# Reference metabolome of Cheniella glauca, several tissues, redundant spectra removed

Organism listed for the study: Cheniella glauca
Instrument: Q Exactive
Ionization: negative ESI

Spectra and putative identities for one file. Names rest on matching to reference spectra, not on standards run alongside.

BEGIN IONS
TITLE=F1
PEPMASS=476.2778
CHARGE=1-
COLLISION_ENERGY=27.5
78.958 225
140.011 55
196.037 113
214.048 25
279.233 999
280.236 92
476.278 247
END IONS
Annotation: Level 3: LPE 18:2 | C23H44NO7P | [M-H]-. The chain is known only by its carbons and double bonds.
Peaks: m/z 140.011 C2H7NO4P-; m/z 196.037 C5H11NO5P-; m/z 279.233 C18H31O2-; m/z 476.278 C23H43NO7P- precursor

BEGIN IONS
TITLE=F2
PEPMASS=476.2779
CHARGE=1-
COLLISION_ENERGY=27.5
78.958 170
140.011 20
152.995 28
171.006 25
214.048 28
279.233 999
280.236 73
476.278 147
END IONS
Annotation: Level 3: LPE 18:2 | C23H44NO7P | [M-H]-.
Peaks: m/z 279.233 C18H31O2-; m/z 476.278 C23H43NO7P- precursor

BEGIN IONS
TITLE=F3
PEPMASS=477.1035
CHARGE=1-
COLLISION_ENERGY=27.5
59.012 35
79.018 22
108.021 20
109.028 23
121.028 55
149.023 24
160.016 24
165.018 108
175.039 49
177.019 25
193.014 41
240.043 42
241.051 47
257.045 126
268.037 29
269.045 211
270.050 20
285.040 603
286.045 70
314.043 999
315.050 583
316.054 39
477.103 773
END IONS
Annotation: [M-H]- of C22H22O12: Rhamnetin 3-galactoside, COc1cc(O)c2c(=O)c(OC3OC(CO)C(O)C(O)C3O)c(-c3ccc(O)c(O)c3)oc2c1, or an isomer much like it. Class: Flavonoids. Estimated probability 0.94.
Peaks: m/z 165.018 C8H5O4-; m/z 193.014 C9H5O5-; m/z 241.051 C14H9O4-; m/z 257.045 C14H9O5-; m/z 269.045 C15H9O5-; m/z 285.040 C15H9O6-; m/z 314.043 C16H10O7-•; m/z 315.050 C16H11O7-; m/z 477.103 C22H21O12- precursor

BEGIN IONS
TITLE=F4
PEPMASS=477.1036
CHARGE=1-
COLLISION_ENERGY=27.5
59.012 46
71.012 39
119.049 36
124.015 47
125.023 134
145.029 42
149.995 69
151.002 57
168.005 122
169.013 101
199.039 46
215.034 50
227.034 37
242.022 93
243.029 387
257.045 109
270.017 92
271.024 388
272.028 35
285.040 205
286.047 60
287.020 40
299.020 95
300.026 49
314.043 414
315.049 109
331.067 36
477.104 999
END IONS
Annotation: Level 3: C22H22O12 | [M-H]- | Isorhamnetin-3-O-glucoside or isomer | COc1cc(-c2oc3cc(O)cc(O)c3c(=O)c2OC2OC(CO)C(O)C(O)C2O)ccc1O. Belongs to Phenylpropanoids and polyketides > Flavonoids.
Peaks: m/z 199.039 C12H7O3-; m/z 215.034 C12H7O4-; m/z 243.029 C13H7O5-; m/z 257.045 C14H9O5-; m/z 285.040 C15H9O6-; m/z 314.043 C16H10O7-•; m/z 477.104 C22H21O12- precursor

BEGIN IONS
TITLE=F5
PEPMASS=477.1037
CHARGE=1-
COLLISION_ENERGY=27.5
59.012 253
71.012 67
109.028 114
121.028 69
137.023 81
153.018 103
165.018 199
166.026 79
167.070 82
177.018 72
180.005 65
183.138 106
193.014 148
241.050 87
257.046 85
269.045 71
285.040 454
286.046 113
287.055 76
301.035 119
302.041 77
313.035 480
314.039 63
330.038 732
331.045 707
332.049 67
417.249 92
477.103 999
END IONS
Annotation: C22H21O12-; most likely C22H22O12 as [M-H]-. No structure assigned. Class: Flavonoids. Estimated probability 0.98.
Peaks: m/z 137.023 C7H5O3-; m/z 153.018 C7H5O4-; m/z 193.014 C9H5O5-; m/z 241.050 C14H9O4-; m/z 257.046 C14H9O5-; m/z 269.045 C15H9O5-; m/z 285.040 C15H9O6-; m/z 301.035 C15H9O7-; m/z 313.035 C16H9O7-; m/z 330.038 C16H10O8-•; m/z 331.045 C16H11O8-; m/z 477.103 C22H21O12- precursor
Chance of each structure for C22H22O12 [M-H]-: COc1cc(O)c2c(=O)c(OC3OC(C)C(O)C(O)C3O)c(-c3cc(O)c(O)c(O)c3)oc2c1 9%; COc1cc(O)c2c(=O)c(O)c(-c3cc(O)c(O)c(O)c3)oc2c1C1OC(C)C(O)C(O)C1O 8%; myricitrin-5-methyl ether, COc1cc(O)cc2oc(-c3cc(O)c(O)c(O)c3)c(OC3OC(C)C(O)C(O)C3O)c(=O)c12 5%; none of these 78%

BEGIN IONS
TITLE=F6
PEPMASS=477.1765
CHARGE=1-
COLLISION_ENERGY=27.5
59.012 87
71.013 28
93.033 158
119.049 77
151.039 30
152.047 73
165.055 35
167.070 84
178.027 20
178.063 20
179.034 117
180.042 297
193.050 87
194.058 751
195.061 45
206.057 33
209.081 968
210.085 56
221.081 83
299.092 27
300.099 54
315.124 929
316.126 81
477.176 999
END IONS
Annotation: C24H29O10-; most likely C24H30O10 as [M-H]-. No structure assigned. Estimated probability 0.95.
Peaks: m/z 119.049 C8H7O-; m/z 167.070 C9H11O3-; m/z 179.034 C9H7O4-; m/z 180.042 C9H8O4-•; m/z 193.050 C10H9O4-; m/z 194.058 C10H10O4-•; m/z 209.081 C11H13O4-; m/z 221.081 C12H13O4-; m/z 315.124 C18H19O5-; m/z 477.176 C24H29O10- precursor

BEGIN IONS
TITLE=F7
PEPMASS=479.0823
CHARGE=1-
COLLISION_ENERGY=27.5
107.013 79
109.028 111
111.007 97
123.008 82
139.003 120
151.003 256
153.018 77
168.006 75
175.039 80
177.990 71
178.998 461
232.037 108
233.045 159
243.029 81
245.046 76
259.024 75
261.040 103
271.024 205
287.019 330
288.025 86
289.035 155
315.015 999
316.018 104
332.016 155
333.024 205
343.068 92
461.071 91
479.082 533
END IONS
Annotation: C21H19O13-; most likely C21H20O13 as [M-H]-. No structure assigned. Estimated probability 1.00.
Peaks: m/z 153.018 C7H5O4-; m/z 233.045 C12H9O5-; m/z 243.029 C13H7O5-; m/z 245.046 C13H9O5-; m/z 259.024 C13H7O6-; m/z 261.040 C13H9O6-; m/z 289.035 C14H9O7-; m/z 333.024 C15H9O9-; m/z 343.068 C14H15O10-; m/z 479.082 C21H19O13- precursor

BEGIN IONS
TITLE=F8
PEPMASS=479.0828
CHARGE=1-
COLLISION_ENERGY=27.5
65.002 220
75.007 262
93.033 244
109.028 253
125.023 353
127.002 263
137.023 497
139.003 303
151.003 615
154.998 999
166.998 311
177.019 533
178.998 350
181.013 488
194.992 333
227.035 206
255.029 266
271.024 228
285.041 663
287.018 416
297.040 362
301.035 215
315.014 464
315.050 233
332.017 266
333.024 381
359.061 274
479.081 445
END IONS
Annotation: The ion is C21H19O13-. Class: Flavonoids. Estimated probability 0.98.
Peaks: m/z 177.019 C9H5O4-; m/z 181.013 C8H5O5-; m/z 227.035 C13H7O4-; m/z 285.041 C15H9O6-; m/z 297.040 C16H9O6-; m/z 301.035 C15H9O7-; m/z 315.050 C16H11O7-; m/z 332.017 C15H8O9-•; m/z 359.061 C14H15O11-; m/z 479.081 C21H19O13- precursor

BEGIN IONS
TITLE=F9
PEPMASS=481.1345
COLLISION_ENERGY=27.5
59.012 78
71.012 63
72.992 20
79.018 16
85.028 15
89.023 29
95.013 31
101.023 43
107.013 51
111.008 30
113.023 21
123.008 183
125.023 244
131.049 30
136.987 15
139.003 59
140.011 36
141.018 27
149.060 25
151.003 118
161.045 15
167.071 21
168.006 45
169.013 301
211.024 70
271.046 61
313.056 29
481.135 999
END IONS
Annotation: Unknown.

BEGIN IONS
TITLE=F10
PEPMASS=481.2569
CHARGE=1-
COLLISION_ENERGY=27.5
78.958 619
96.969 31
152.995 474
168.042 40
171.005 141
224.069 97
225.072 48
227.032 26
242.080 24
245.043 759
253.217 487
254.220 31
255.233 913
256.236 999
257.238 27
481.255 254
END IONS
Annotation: Fragments are those of a lysophosphatidylglycerol. Mass fits LPG 16:1, C22H43O9P, as [M-H]-. The chain is known only by its carbons and double bonds.
Peaks: m/z 171.005 C3H8O6P-; m/z 245.043 C6H14O8P-; m/z 253.217 C16H29O2-; m/z 255.233 C16H31O2-; m/z 481.255 C22H42O9P- precursor

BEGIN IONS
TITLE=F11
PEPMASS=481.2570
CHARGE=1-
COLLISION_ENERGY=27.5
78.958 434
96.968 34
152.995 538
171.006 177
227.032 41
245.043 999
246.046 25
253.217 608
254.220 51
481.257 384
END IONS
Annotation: Fragments are those of a lysophosphatidylglycerol. Mass fits LPG 16:1, C22H43O9P, as [M-H]-.
Peaks: m/z 152.995 C3H6O5P-; m/z 171.006 C3H8O6P-; m/z 227.032 C6H12O7P-; m/z 245.043 C6H14O8P-; m/z 253.217 C16H29O2-; m/z 481.257 C22H42O9P- precursor

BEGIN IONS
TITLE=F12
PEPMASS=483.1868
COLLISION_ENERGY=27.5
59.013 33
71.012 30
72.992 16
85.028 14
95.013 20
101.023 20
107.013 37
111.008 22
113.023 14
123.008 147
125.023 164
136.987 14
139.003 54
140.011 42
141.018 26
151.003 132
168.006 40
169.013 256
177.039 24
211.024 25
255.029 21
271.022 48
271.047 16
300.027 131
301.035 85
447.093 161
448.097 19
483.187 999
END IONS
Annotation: No confident match or formula.

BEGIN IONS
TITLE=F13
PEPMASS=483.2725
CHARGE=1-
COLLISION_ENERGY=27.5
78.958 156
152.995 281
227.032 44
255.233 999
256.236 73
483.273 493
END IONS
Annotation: [M-H]- of LPG 16:0, C22H45O9P (rule-based lipid annotation).
Peaks: m/z 227.032 C6H12O7P-; m/z 255.233 C16H31O2-; m/z 483.273 C22H44O9P- precursor

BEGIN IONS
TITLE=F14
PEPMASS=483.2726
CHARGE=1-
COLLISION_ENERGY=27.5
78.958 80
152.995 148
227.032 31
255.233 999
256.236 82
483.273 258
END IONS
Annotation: lysophosphatidylglycerol; LPG 16:0; C22H45O9P; [M-H]-.
Peaks: m/z 255.233 C16H31O2-; m/z 483.273 C22H44O9P- precursor

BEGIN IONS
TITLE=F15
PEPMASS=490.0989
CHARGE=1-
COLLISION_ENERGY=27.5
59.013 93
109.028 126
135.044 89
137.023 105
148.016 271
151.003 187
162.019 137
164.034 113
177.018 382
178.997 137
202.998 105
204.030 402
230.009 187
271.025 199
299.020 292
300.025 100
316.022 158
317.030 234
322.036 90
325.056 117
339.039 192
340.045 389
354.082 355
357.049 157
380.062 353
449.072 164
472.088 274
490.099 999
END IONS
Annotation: C22H20NO12-; most likely C22H21NO12 as [M-H]-. No structure assigned. Estimated probability 0.96.
Peaks: m/z 177.018 C9H5O4-; m/z 204.030 C10H6NO4-; m/z 316.022 C15H8O8-•; m/z 317.030 C15H9O8-; m/z 325.056 C14H13O9-; m/z 339.039 C17H9NO7-•; m/z 340.045 C17H10NO7-; m/z 354.082 C15H16NO9-; m/z 357.049 C17H11NO8-•; m/z 380.062 C16H14NO10-; m/z 449.072 C20H17O12- (loss of C2H3N); m/z 472.088 C22H18NO11- (loss of H2O); m/z 490.099 C22H20NO12- precursor

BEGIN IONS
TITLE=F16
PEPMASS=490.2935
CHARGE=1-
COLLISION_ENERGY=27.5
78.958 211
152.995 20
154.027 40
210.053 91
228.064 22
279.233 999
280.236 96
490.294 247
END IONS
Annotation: C24H45NO7P-; most likely C24H46NO7P as [M-H]-. No structure assigned. Class: Glycerophospholipids. Estimated probability 0.98.
Peaks: m/z 154.027 C3H9NO4P-; m/z 210.053 C6H13NO5P-; m/z 279.233 C18H31O2-; m/z 490.294 C24H45NO7P- precursor
Chance of each structure for C24H46NO7P [M-H]-: CCCCCC=CCC=CCCCCCCCC(=O)OCC(O)COP(=O)(O)OCCNC (in silico) 17%; CCCCCC=CCC=CCCCCCCCC(=O)NCCCOP(=O)(O)OCC(O)CO 6%; CCCCCC=CCC=CCCCCCCCC(=O)OC(CO)COP(=O)(O)OCCNC (in silico) 3%; none of these 74%

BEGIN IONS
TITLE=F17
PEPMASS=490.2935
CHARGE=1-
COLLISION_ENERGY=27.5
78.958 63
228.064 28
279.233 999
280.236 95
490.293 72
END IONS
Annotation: C24H45NO7P-; most likely C24H46NO7P as [M-H]-. No structure assigned. Class: Glycerophospholipids. Estimated probability 0.98.
Peaks: m/z 279.233 C18H31O2-; m/z 490.293 C24H45NO7P- precursor
Chance of each structure for C24H46NO7P [M-H]-: CCCCCC=CCC=CCCCCCCCC(=O)OCC(O)COP(=O)(O)OCCNC (in silico) 17%; CCCCCC=CCC=CCCCCCCCC(=O)NCCCOP(=O)(O)OCC(O)CO 6%; CCCCCC=CCC=CCCCCCCCC(=O)OC(CO)COP(=O)(O)OCCNC (in silico) 3%; none of these 74%

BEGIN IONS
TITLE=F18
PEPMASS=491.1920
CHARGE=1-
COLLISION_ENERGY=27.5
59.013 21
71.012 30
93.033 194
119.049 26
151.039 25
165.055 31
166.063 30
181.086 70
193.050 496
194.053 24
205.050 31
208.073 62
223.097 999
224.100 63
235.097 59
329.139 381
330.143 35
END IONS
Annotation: The ion is C25H31O10-. Estimated probability 0.98.
Peaks: m/z 181.086 C10H13O3-; m/z 193.050 C10H9O4-; m/z 223.097 C12H15O4-; m/z 235.097 C13H15O4-; m/z 329.139 C19H21O5-

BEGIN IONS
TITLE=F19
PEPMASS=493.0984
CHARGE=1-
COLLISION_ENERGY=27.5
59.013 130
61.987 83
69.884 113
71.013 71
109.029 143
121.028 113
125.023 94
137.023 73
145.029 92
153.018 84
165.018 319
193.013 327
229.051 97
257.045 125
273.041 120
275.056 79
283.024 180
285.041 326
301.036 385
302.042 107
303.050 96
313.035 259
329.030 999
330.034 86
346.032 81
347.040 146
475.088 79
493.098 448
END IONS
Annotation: C22H21O13-; most likely C22H22O13 as [M-H]-. No structure assigned. Estimated probability 0.98.
Peaks: m/z 109.029 C6H5O2-; m/z 145.029 C9H5O2-; m/z 153.018 C7H5O4-; m/z 193.013 C9H5O5-; m/z 229.051 C13H9O4-; m/z 257.045 C14H9O5-; m/z 273.041 C14H9O6-; m/z 275.056 C14H11O6-; m/z 285.041 C15H9O6-; m/z 301.036 C15H9O7-; m/z 303.050 C15H11O7-; m/z 313.035 C16H9O7-; m/z 329.030 C16H9O8-; m/z 347.040 C16H11O9-; m/z 475.088 C22H19O12- (loss of H2O); m/z 493.098 C22H21O13- precursor

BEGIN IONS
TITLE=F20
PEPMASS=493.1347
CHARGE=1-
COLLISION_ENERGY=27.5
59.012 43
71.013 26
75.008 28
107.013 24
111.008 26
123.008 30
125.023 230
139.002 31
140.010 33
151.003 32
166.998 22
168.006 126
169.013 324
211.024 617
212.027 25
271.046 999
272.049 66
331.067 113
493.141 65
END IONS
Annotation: C23H25O12-; most likely C23H26O12 as [M-H]-. No structure assigned. Estimated probability 0.99.
Peaks: m/z 168.006 C7H4O5-•; m/z 169.013 C7H5O5-; m/z 211.024 C9H7O6-; m/z 271.046 C11H11O8-; m/z 331.067 C13H15O10-

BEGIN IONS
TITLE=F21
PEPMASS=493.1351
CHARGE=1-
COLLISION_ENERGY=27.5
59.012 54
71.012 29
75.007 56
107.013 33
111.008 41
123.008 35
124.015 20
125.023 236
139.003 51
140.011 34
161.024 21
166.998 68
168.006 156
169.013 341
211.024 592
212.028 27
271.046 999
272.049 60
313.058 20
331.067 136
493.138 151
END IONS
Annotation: C23H25O12-; most likely C23H26O12 as [M-H]-. No structure assigned. Estimated probability 0.99.
Peaks: m/z 168.006 C7H4O5-•; m/z 169.013 C7H5O5-; m/z 211.024 C9H7O6-; m/z 271.046 C11H11O8-; m/z 331.067 C13H15O10-; m/z 493.138 C23H25O12- precursor

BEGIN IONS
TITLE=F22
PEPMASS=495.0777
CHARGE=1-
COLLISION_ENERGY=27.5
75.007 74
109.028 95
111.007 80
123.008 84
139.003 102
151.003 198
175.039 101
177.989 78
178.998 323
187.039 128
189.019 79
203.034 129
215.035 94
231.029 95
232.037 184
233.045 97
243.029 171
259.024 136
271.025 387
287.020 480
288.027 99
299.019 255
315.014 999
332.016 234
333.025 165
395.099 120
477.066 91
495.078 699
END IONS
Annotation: C21H19O14-; most likely C21H20O14 as [M-H]-. No structure assigned. Estimated probability 0.99.
Peaks: m/z 175.039 C10H7O3-; m/z 187.039 C11H7O3-; m/z 215.035 C12H7O4-; m/z 231.029 C12H7O5-; m/z 232.037 C12H8O5-•; m/z 233.045 C12H9O5-; m/z 243.029 C13H7O5-; m/z 333.025 C15H9O9-; m/z 395.099 C18H19O10- (loss of C3O4); m/z 495.078 C21H19O14- precursor
